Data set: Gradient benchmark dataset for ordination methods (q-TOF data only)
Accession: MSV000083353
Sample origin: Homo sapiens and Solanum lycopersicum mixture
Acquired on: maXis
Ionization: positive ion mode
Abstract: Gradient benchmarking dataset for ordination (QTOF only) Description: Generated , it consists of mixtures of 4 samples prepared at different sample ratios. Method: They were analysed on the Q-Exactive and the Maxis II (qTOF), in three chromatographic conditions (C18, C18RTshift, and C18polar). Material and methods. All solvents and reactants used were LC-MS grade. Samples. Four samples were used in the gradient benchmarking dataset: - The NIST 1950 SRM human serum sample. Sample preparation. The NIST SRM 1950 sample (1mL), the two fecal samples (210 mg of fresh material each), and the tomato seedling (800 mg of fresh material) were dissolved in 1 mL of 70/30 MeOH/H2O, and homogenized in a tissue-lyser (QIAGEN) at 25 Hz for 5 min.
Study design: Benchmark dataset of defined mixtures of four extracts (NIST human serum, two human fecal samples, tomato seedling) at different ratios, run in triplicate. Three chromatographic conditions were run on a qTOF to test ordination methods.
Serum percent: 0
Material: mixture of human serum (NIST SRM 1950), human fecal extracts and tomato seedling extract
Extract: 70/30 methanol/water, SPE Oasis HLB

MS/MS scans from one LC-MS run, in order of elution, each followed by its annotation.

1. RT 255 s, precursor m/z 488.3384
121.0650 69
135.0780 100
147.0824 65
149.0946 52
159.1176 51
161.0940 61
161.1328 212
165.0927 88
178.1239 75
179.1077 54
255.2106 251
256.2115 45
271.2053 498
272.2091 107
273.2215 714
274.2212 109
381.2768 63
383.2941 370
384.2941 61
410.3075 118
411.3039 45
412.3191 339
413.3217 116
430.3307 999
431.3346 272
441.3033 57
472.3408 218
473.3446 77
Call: Ion C29H46NO5+, likely [M+H]+ of C29H45NO5; structure open.
Ranked candidates for C29H45NO5 [M+H]+: CC(=O)OC1CCC2(C)C(CCC3C2CCC2(C)C3CC3OC4(OCC(C)CC4=NO)C(C)C32)C1 (0.48) | CC(=O)OC1CCC2(C)C(CCC3C2CCC2(C)C3CC3OC4(CC(C)CO4)C(=NO)C(C)C32)C1 (0.05) | other (0.47)
Fragment ions: 121.0650 C8H9O+ | 159.1176 C12H15+ | 161.1328 C12H17+ | 255.2106 C19H27+ | 271.2053 C19H27O+ | 273.2215 C19H29O+ | 381.2768 C26H37O2+ | 383.2941 C26H39O2+ | 412.3191 C27H42NO2+ (loss of C2H4O3) | 430.3307 C27H44NO3+ (loss of C2H2O2)

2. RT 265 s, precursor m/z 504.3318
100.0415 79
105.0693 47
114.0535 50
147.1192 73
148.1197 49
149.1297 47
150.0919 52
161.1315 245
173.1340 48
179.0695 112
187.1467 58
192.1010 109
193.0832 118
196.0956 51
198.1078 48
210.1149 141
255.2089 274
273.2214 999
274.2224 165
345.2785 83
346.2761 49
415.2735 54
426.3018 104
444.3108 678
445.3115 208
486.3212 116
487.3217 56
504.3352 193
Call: Ion C29H46NO6+, likely [M+H]+ of C29H45NO6; structure open.
Ranked candidates for C29H45NO6 [M+H]+: CC(=O)OC1CC(C(=O)O)CNC12OC1CC3C4CCC5CC(O)CCC5(C)C4CCC3(C)C1C2C (in silico) (0.11) | other (0.89)
Fragment ions: 105.0693 C8H9+ | 150.0919 C9H12NO+ | 161.1315 C12H17+ | 179.0695 C10H11O3+ | 192.1010 C11H14NO2+ | 196.0956 C10H14NO3+ | 273.2214 C19H29O+ | 345.2785 C23H37O2+ | 426.3018 C27H40NO3+ (loss of C2H6O3) | 444.3108 C27H42NO4+ (loss of C2H4O2) | 486.3212 C29H44NO5+ (loss of H2O) | 504.3352 precursor

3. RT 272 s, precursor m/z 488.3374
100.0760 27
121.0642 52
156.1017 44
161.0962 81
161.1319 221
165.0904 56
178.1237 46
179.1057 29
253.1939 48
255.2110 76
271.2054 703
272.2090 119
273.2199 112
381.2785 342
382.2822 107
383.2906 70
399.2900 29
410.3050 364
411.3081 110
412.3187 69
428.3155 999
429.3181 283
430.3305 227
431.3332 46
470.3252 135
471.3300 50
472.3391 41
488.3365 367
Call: Ion formula C29H46NO5+; adduct and structure open. Class: Steroids and steroid derivatives.
Fragment ions: 121.0642 C8H9O+ | 156.1017 C8H14NO2+ | 161.0962 C11H13O+ | 161.1319 C12H17+ | 165.0904 C10H13O2+ | 253.1939 C19H25+ | 255.2110 C19H27+ | 271.2054 C19H27O+ | 273.2199 C19H29O+ | 381.2785 C26H37O2+ | 410.3050 C27H40NO2+ (loss of C2H6O3) | 412.3187 C27H42NO2+ (loss of C2H4O3) | 428.3155 C27H42NO3+ (loss of C2H4O2) | 430.3305 C27H44NO3+ (loss of C2H2O2) | 470.3252 C29H44NO4+ (loss of H2O) | 488.3365 precursor
